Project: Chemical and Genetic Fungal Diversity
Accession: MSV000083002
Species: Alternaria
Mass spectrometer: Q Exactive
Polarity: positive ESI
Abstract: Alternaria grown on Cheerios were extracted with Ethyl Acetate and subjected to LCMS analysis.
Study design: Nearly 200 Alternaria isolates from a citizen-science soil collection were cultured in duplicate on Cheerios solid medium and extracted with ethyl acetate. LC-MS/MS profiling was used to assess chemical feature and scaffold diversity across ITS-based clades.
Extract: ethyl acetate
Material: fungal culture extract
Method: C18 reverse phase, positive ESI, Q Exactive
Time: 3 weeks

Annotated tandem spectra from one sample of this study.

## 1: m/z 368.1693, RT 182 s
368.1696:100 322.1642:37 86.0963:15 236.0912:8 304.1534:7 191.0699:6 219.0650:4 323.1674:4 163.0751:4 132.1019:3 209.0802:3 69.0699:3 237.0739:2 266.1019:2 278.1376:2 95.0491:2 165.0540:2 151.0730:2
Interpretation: The ion is C18H26NO7+.
Peak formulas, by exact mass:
69.0699 C5H9+
86.0963 C5H12N+
95.0491 C6H7O+
132.1019 C6H14NO2+
163.0751 C10H11O2+
165.0540 C9H9O3+
191.0699 C11H11O3+
209.0802 C11H13O4+
219.0650 C12H11O4+
236.0912 C12H14NO4+
266.1019 C13H16NO5+
278.1376 C15H20NO4+ (C3H6O3 lost)
304.1534 C17H22NO4+ (CH2O2 + H2O lost)
322.1642 C17H24NO5+ (CH2O2 lost)
368.1696 precursor

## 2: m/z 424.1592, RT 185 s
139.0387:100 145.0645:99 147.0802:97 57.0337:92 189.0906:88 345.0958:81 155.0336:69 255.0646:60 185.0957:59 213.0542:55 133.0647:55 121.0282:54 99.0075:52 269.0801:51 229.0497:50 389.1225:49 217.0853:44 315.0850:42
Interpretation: Best ion formula, uncertain: C20H26NO9+.
Peak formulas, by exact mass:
57.0337 C3H5O+
99.0075 C4H3O3+
121.0282 C7H5O2+
133.0647 C9H9O+
139.0387 C7H7O3+
145.0645 C10H9O+
147.0802 C10H11O+
155.0336 C7H7O4+
185.0957 C13H13O+
189.0906 C12H13O2+
213.0542 C13H9O3+
217.0853 C13H13O3+
229.0497 C13H9O4+
315.0850 C17H15O6+
345.0958 C18H17O7+ (C2H9NO2 lost)
389.1225 C20H21O8+ (H2O + NH3 lost)

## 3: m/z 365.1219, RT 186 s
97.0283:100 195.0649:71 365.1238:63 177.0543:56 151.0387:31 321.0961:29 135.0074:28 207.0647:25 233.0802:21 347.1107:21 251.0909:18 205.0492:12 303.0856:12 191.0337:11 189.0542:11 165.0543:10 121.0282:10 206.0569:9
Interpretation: Best ion formula, uncertain: C18H21O8+.
Peak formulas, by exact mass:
97.0283 C5H5O2+
121.0282 C7H5O2+
151.0387 C8H7O3+
165.0543 C9H9O3+
177.0543 C10H9O3+
189.0542 C11H9O3+
191.0337 C10H7O4+
195.0649 C10H11O4+
205.0492 C11H9O4+
207.0647 C11H11O4+
233.0802 C13H13O4+
251.0909 C13H15O5+
303.0856 C16H15O6+ (C2H6O2 lost)
321.0961 C16H17O7+ (C2H4O lost)
347.1107 C18H19O7+ (H2O lost)
365.1238 precursor

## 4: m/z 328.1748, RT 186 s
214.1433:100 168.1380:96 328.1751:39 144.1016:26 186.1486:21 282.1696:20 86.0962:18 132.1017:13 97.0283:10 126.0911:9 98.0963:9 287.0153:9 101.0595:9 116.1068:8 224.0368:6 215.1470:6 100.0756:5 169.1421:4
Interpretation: C16H26NO6+; most likely C16H25NO6 as [M+H]+. No structure assigned.
Peak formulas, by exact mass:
86.0962 C5H12N+
97.0283 C5H5O2+
98.0963 C6H12N+
100.0756 C5H10NO+
101.0595 C5H9O2+
116.1068 C6H14NO+
126.0911 C7H12NO+
132.1017 C6H14NO2+
144.1016 C7H14NO2+
168.1380 C10H18NO+
186.1486 C10H20NO2+
214.1433 C11H20NO3+
282.1696 C15H24NO4+ (CH2O2 lost)
328.1751 precursor

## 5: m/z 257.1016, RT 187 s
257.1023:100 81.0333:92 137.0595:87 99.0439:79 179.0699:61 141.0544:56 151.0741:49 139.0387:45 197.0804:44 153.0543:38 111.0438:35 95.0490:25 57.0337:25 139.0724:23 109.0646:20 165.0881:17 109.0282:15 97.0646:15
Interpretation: The ion is C12H17O6+.
Peak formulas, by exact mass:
57.0337 C3H5O+
81.0333 C5H5O+
95.0490 C6H7O+
97.0646 C6H9O+
99.0439 C5H7O2+
109.0282 C6H5O2+
109.0646 C7H9O+
111.0438 C6H7O2+
137.0595 C8H9O2+
139.0387 C7H7O3+
141.0544 C7H9O3+
151.0741 C9H11O2+
153.0543 C8H9O3+
179.0699 C10H11O3+ (C2H6O3 lost)
197.0804 C10H13O4+ (C2H4O2 lost)
257.1023 precursor

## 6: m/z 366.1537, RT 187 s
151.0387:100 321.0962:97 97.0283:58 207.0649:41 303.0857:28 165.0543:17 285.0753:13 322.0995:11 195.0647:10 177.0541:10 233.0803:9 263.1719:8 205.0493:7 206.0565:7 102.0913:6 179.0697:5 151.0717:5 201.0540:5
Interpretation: C18H24NO7+; most likely C18H20O7 as [M+NH4]+. No structure assigned.
Peak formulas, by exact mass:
97.0283 C5H5O2+
151.0387 C8H7O3+
165.0543 C9H9O3+
177.0541 C10H9O3+
179.0697 C10H11O3+
195.0647 C10H11O4+
201.0540 C12H9O3+
205.0493 C11H9O4+
207.0649 C11H11O4+
233.0803 C13H13O4+
285.0753 C16H13O5+ (C2H11NO2 lost)
303.0857 C16H15O6+ (C2H9NO lost)
321.0962 C16H17O7+ (C2H7N lost)

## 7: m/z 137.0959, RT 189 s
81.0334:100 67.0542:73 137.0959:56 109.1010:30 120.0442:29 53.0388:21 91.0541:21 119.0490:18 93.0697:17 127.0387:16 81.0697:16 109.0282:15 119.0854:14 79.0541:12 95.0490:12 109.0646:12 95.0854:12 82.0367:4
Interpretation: The ion is C9H13O+.
Peak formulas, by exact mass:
53.0388 C4H5+ (C5H8O lost)
67.0542 C5H7+ (C4H6O lost)
79.0541 C6H7+ (C3H6O lost)
81.0334 C5H5O+ (C4H8 lost)
81.0697 C6H9+ (C3H4O lost)
91.0541 C7H7+ (C2H6O lost)
93.0697 C7H9+ (C2H4O lost)
95.0490 C6H7O+ (C3H6 lost)
95.0854 C7H11+ (C2H2O lost)
109.0646 C7H9O+ (C2H4 lost)
109.1010 C8H13+ (CO lost)
119.0854 C9H11+ (H2O lost)
137.0959 precursor

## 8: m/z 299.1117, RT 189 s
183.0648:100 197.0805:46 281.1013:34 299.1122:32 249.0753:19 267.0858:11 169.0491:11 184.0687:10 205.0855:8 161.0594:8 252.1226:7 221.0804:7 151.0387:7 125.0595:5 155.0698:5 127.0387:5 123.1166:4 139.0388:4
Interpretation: C14H19O7+; most likely C14H18O7 as [M+H]+. No structure assigned.
Peak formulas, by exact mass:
123.1166 C9H15+
125.0595 C7H9O2+
127.0387 C6H7O3+
139.0388 C7H7O3+
151.0387 C8H7O3+
155.0698 C8H11O3+
161.0594 C10H9O2+
169.0491 C8H9O4+
183.0648 C9H11O4+
197.0805 C10H13O4+
205.0855 C12H13O3+ (C2H6O4 lost)
221.0804 C12H13O4+ (C2H6O3 lost)
249.0753 C13H13O5+ (CH6O2 lost)
267.0858 C13H15O6+ (CH4O lost)
281.1013 C14H17O6+ (H2O lost)
299.1122 precursor
Candidates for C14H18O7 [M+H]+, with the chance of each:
COc1cc(C(C)(O)C(O)C(C)=CC(=O)O)oc(=O)c1C (in silico), p=10%
other, p=90%

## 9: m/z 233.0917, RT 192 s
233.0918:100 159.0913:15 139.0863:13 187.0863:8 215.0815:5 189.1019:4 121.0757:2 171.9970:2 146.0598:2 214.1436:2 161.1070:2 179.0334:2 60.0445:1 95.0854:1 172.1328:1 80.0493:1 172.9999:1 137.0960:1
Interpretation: C12H13N2O3+; most likely C12H12N2O3 as [M+H]+. No structure assigned.
Peak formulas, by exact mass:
60.0445 C2H6NO+
80.0493 C5H6N+
121.0757 C7H9N2+
137.0960 C9H13O+ (C3N2O2 lost)
146.0598 C9H8NO+ (C3H5NO2 lost)
159.0913 C10H11N2+ (C2H2O3 lost)
161.1070 C10H13N2+ (C2O3 lost)
187.0863 C11H11N2O+ (CH2O2 lost)
189.1019 C11H13N2O+ (CO2 lost)
215.0815 C12H11N2O2+ (H2O lost)
233.0918 precursor

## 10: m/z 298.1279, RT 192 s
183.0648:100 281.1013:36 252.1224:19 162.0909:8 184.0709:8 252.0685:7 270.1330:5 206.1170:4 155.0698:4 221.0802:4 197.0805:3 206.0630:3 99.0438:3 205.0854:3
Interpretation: The ion is C14H20NO6+.
Peak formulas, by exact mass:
155.0698 C8H11O3+
162.0909 C10H12NO+
183.0648 C9H11O4+
206.1170 C12H16NO2+ (C2H4O4 lost)
252.1224 C13H18NO4+ (CH2O2 lost)
270.1330 C13H20NO5+ (CO lost)
281.1013 C14H17O6+ (NH3 lost)

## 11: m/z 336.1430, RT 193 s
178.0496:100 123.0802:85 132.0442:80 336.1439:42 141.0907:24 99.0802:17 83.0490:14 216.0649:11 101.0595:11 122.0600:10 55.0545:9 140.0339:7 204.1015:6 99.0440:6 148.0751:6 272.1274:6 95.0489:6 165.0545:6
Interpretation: C17H22NO6+; most likely C17H21NO6 as [M+H]+. No structure assigned.
Peak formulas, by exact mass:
55.0545 C4H7+
83.0490 C5H7O+
95.0489 C6H7O+
99.0440 C5H7O2+
99.0802 C6H11O+
101.0595 C5H9O2+
122.0600 C7H8NO+
123.0802 C8H11O+
132.0442 C8H6NO+
140.0339 C6H6NO3+
141.0907 C8H13O2+
148.0751 C9H10NO+
165.0545 C9H9O3+
178.0496 C9H8NO3+
204.1015 C12H14NO2+
216.0649 C12H10NO3+
272.1274 C16H18NO3+ (CH2O2 + H2O lost)
336.1439 precursor

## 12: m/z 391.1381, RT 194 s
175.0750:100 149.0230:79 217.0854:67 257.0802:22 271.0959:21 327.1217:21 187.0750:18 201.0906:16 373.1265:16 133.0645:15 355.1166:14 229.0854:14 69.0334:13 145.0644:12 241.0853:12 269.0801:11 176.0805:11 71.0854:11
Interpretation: C20H23O8+; most likely C20H22O8 as [M+H]+. No structure assigned.
Peak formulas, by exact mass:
69.0334 C4H5O+
71.0854 C5H11+
133.0645 C9H9O+
145.0644 C10H9O+
149.0230 C8H5O3+
175.0750 C11H11O2+
187.0750 C12H11O2+
201.0906 C13H13O2+
217.0854 C13H13O3+
229.0854 C14H13O3+
241.0853 C15H13O3+
257.0802 C15H13O4+
269.0801 C16H13O4+
271.0959 C16H15O4+
327.1217 C19H19O5+ (CH2O2 + H2O lost)
355.1166 C20H19O6+ (2 H2O lost)
373.1265 C20H21O7+ (H2O lost)
